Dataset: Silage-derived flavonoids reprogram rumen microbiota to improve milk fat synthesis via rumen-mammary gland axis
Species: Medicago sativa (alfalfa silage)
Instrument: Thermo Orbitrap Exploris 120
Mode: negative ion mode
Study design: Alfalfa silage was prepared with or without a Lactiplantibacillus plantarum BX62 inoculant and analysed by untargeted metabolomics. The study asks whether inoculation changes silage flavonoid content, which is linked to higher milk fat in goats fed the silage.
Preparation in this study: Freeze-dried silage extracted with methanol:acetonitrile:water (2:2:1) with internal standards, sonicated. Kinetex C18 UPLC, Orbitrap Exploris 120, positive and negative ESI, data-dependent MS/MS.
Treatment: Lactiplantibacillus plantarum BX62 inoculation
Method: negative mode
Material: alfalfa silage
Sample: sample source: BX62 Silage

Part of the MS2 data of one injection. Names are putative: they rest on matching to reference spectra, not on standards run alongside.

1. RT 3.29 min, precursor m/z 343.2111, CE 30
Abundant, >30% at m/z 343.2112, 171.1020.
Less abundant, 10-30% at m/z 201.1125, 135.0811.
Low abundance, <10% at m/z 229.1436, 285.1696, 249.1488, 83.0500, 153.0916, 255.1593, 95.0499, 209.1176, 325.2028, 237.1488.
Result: Fragment formulas: 229.1436 C12H21O4-, 201.1125 C10H17O4-, 171.1020 C9H15O3-, 135.0811 C9H11O-. The ion is C18H31O6-.

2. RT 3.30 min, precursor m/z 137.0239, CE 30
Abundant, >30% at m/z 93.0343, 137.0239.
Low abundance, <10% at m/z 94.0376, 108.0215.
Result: C7H5O3-; most likely C7H6O3 as [M-H]-. No structure assigned.
Chance of each structure for C7H6O3 [M-H]-: Salicylic acid, O=C(O)c1ccccc1O, p=15%; 3-hydroxybenzoic acid, O=C(O)c1cccc(O)c1, p=11%; 4-Hydroxybenzoic acid, O=C(O)c1ccc(O)cc1, p=10%; none of these, p=64%

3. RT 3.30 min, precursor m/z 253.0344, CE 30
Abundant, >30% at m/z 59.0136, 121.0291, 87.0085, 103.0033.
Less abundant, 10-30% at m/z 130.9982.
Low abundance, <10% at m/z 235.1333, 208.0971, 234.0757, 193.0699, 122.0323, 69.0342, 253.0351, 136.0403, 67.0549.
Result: Assigned ions: 121.0291 C7H5O2-, 59.0136 C2H3O2-. The ion is C11H9O7-. Class: Benzene and substituted derivatives.

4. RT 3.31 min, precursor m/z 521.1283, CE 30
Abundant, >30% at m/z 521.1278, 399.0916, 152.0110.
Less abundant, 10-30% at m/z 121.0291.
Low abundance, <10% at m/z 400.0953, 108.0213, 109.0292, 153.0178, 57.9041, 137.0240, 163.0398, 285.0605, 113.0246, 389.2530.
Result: Peaks explained: 399.0916 C17H19O11-, 121.0291 C7H5O2-, 109.0292 C6H5O2-. The ion is C24H25O13-.

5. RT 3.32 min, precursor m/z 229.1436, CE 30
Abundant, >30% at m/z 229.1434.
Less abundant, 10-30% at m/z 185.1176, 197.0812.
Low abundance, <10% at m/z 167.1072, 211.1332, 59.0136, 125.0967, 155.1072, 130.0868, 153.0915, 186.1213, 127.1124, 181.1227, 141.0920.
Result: Main product ions: 185.1176 C10H17O3-, 167.1072 C10H15O2-. The ion is C12H21O4-.

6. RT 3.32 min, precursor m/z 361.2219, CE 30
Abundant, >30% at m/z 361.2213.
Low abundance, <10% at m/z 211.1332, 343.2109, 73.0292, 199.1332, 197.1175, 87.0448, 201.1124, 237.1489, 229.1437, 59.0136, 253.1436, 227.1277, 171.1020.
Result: Fragment formulas: 343.2109 C18H31O6-, 211.1332 C12H19O3-, 73.0292 C3H5O2-. The ion is C18H33O7-.

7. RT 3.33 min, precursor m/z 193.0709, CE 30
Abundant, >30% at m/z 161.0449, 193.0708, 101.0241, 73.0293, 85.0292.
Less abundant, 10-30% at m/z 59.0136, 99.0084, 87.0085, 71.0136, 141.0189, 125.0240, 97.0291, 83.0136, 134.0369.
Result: Assigned ions: 161.0449 C6H9O5-, 101.0241 C4H5O3-. Tentative: Quebrachitol (C7H14O6, [M-H]-), COC1C(O)C(O)C(O)C(O)C1O, or a close isomer. Compound class: Organic oxygen compounds > Organooxygen compounds.

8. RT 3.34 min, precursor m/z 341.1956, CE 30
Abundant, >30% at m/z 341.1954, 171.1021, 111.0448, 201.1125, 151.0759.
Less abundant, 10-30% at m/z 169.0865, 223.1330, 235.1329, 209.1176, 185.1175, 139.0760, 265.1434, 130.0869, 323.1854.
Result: Fragment formulas: 171.1021 C9H15O3-, 111.0448 C6H7O2-. The ion is C18H29O6-.

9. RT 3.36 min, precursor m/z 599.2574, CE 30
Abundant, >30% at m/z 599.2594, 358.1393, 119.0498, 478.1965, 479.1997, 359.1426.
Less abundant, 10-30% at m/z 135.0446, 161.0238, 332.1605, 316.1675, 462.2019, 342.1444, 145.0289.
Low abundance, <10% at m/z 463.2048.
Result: Unassigned.

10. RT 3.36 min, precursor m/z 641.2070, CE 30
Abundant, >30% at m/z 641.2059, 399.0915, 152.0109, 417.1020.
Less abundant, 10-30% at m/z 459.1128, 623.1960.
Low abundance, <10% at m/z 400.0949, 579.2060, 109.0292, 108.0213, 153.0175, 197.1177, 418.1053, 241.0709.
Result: Peaks explained: 623.1960 C29H35O15-, 579.2060 C28H35O13-, 459.1128 C19H23O13-, 417.1020 C17H21O12-, 399.0915 C17H19O11-, 109.0292 C6H5O2-. C29H37O16-; most likely C29H38O16 as [M-H]-. No structure assigned.

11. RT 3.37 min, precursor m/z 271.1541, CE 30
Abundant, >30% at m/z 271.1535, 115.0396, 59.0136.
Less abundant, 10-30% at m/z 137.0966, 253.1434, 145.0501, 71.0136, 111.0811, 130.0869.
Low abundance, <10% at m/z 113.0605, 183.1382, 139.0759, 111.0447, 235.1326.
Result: The ion is C14H23O5-. Class: Fatty Acyls.

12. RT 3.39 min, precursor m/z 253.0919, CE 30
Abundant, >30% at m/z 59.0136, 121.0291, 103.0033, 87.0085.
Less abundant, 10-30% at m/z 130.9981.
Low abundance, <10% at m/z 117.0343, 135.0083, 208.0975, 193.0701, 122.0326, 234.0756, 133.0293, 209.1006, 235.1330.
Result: Main product ions: 121.0291 C7H5O2-, 103.0033 C3H3O4-, 59.0136 C2H3O2-. The ion is C9H17O8-.
Chance of each structure for C7H14O6 [M+CH3COO]-: Quebrachitol, COC1C(O)C(O)C(O)C(O)C1O, p=10%; Methyl beta-galactoside, COC1OC(CO)C(O)C(O)C1O, p=4%; none of these, p=86%

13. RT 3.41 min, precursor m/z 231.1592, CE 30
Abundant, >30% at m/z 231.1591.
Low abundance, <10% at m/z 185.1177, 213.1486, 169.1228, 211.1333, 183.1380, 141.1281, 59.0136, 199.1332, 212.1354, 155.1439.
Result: Fragments: 213.1486 C12H21O3-, 185.1177 C10H17O3-, 169.1228 C10H17O2-. C12H23O4-; most likely C12H24O4 as [M-H]-. No structure assigned.
Chance of each structure for C12H24O4 [M-H]-: O=C(O)CCCCCCCCC(O)CCO (in silico), p=12%; 10,11-dihydroxydodecanoic acid, CC(O)C(O)CCCCCCCCC(=O)O, p=8%; 11,12-dihydroxydodecanoic acid, O=C(O)CCCCCCCCCC(O)CO, p=5%; none of these, p=75%

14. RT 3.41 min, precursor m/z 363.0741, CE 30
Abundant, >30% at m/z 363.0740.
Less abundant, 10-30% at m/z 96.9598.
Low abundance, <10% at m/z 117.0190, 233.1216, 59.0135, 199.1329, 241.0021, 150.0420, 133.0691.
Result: C14H19O9S-; most likely C14H20O9S as [M-H]-. No structure assigned.

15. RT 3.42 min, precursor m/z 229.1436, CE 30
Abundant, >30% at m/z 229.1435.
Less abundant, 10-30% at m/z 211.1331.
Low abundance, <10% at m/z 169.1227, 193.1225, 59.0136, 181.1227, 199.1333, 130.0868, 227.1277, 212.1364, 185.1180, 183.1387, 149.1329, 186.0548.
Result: The ion is C12H21O4-.

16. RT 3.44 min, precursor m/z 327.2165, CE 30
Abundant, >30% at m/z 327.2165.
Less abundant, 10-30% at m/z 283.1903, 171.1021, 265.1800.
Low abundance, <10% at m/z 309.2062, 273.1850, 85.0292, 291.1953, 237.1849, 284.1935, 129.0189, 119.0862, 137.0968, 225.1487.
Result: Level 3: C18H32O5 | [M-H]- | 9-epi-9-F1t-PhytoP or isomer | CCC1C(O)CC(O)C1C=CC(O)CCCCCCCC(=O)O Chain, branch and double-bond positions are not determined. Class: Lipids and lipid-like molecules > Fatty Acyls.

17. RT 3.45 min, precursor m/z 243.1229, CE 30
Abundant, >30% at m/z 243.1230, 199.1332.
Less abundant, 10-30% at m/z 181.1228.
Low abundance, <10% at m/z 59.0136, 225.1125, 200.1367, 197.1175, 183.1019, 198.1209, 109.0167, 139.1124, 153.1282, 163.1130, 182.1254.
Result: The ion is C12H19O5-.

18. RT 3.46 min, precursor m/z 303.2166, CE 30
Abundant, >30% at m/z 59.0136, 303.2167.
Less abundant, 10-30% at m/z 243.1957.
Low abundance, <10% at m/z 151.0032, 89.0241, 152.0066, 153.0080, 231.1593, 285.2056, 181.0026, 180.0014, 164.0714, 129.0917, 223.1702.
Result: Peaks explained: 243.1957 C14H27O3-, 89.0241 C3H5O3-, 59.0136 C2H3O2-. The ion is C16H31O5-.

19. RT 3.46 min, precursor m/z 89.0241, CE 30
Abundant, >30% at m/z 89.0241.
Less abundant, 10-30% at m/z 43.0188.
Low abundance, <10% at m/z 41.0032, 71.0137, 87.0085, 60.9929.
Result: Fragments: 71.0137 C3H3O2-, 43.0188 C2H3O-, 41.0032 C2HO-. The ion is C3H5O3-.

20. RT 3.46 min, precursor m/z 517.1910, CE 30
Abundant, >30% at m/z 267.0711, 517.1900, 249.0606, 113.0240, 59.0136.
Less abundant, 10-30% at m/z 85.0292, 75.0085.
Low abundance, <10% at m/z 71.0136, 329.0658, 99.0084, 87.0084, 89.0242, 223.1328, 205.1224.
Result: Fragment formulas: 267.0711 C9H15O9-, 249.0606 C9H13O8-. The ion is C23H33O13-.

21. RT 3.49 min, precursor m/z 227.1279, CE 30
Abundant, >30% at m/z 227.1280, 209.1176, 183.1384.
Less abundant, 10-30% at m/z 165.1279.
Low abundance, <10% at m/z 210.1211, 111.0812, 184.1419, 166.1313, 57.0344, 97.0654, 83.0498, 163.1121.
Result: Fragment formulas: 209.1176 C12H17O3-, 183.1384 C11H19O2-, 165.1279 C11H17O-. The ion is C12H19O4-. Class: Fatty Acyls.

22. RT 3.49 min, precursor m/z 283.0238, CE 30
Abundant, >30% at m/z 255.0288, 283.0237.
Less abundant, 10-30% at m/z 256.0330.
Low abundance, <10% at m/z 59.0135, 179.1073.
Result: C15H7O6-; most likely C15H8O6 as [M-H]-. No structure assigned.

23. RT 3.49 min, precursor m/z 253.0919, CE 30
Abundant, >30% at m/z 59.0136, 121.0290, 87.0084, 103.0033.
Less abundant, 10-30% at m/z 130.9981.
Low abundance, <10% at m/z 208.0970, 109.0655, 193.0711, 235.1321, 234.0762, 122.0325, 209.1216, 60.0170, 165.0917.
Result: Fragment formulas: 121.0290 C7H5O2-, 103.0033 C3H3O4-, 87.0084 C3H3O3-, 59.0136 C2H3O2-. The ion is C9H17O8-.
Chance of each structure for C7H14O6 [M+CH3COO]-: Quebrachitol, COC1C(O)C(O)C(O)C(O)C1O, p=10%; Methyl beta-galactoside, COC1OC(CO)C(O)C(O)C1O, p=4%; none of these, p=86%

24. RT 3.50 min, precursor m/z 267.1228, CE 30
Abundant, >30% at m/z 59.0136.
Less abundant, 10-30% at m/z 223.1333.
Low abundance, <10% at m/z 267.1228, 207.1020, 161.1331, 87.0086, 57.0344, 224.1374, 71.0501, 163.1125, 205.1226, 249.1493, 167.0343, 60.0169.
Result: Fragments: 223.1333 C13H19O3-, 207.1020 C12H15O3-, 59.0136 C2H3O2-. The ion is C14H19O5-.

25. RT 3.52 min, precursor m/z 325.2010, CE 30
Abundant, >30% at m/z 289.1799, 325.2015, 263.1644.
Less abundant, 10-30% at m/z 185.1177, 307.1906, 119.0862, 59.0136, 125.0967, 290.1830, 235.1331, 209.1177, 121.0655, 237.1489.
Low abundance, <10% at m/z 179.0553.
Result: Assigned ions: 307.1906 C18H27O4-, 289.1799 C18H25O3-, 263.1644 C16H23O3-, 185.1177 C10H17O3-, 119.0862 C9H11-, 59.0136 C2H3O2-. The ion is C18H29O5-. Class: Fatty Acyls.

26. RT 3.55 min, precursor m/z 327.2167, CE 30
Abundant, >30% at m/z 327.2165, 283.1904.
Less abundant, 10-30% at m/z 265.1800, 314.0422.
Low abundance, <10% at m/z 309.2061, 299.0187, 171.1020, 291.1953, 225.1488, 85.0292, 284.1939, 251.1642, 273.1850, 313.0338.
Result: Main product ions: 283.1904 C16H27O4-, 265.1800 C16H25O3-. The ion is C18H31O5-. Class: Fatty Acyls.

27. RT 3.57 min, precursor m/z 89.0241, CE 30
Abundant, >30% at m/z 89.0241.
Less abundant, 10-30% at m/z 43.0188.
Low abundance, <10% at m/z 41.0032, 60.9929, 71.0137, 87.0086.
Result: Main product ions: 71.0137 C3H3O2-, 60.9929 CHO3-, 43.0188 C2H3O-, 41.0032 C2HO-. The ion is C3H5O3-.

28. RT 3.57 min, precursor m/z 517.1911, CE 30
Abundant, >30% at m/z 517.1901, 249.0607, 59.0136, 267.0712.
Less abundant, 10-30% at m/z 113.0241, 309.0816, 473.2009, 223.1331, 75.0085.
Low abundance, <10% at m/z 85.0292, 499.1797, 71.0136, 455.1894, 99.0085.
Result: Fragment formulas: 473.2009 C22H33O11-, 309.0816 C11H17O10-, 267.0712 C9H15O9-, 249.0607 C9H13O8-, 113.0241 C5H5O3-, 59.0136 C2H3O2-. C23H33O13-; most likely C23H34O13 as [M-H]-. No structure assigned.

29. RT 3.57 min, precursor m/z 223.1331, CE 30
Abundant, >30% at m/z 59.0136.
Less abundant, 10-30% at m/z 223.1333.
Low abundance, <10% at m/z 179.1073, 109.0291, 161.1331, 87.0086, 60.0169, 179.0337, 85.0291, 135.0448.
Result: The ion is C13H19O3-.

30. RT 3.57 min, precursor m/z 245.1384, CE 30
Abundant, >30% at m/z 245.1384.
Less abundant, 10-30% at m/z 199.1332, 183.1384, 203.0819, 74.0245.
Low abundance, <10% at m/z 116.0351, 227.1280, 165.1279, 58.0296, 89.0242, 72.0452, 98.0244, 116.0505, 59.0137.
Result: Fragment formulas: 227.1280 C12H19O4-, 199.1332 C11H19O3-, 183.1384 C11H19O2-, 165.1279 C11H17O-, 89.0242 C3H5O3-, 59.0137 C2H3O2-. The ion is C12H21O5-. Class: Hydroxy acids and derivatives.

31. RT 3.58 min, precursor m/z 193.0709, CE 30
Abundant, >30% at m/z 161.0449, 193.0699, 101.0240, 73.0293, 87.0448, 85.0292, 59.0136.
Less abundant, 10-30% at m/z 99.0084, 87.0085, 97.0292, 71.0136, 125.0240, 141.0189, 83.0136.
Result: Fragments: 161.0449 C6H9O5-, 101.0240 C4H5O3-. C7H14O6, [M-H]-: Quebrachitol or an isomer (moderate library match). COC1C(O)C(O)C(O)C(O)C1O. Belongs to Organic oxygen compounds / Organooxygen compounds.

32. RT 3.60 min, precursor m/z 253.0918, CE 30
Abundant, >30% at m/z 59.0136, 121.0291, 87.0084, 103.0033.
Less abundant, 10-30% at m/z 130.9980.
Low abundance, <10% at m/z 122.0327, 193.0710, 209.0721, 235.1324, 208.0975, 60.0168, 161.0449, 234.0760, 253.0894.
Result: Main product ions: 121.0291 C7H5O2-, 59.0136 C2H3O2-. The ion is C9H17O8-.
Chance of each structure for C7H14O6 [M+CH3COO]-: Quebrachitol, COC1C(O)C(O)C(O)C(O)C1O, p=10%; Methyl beta-galactoside, COC1OC(CO)C(O)C(O)C1O, p=4%; none of these, p=86%

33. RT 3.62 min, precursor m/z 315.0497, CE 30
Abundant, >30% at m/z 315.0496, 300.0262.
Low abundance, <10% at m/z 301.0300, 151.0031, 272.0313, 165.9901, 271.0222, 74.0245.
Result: The ion is C16H11O7-. Class: Flavonoids.
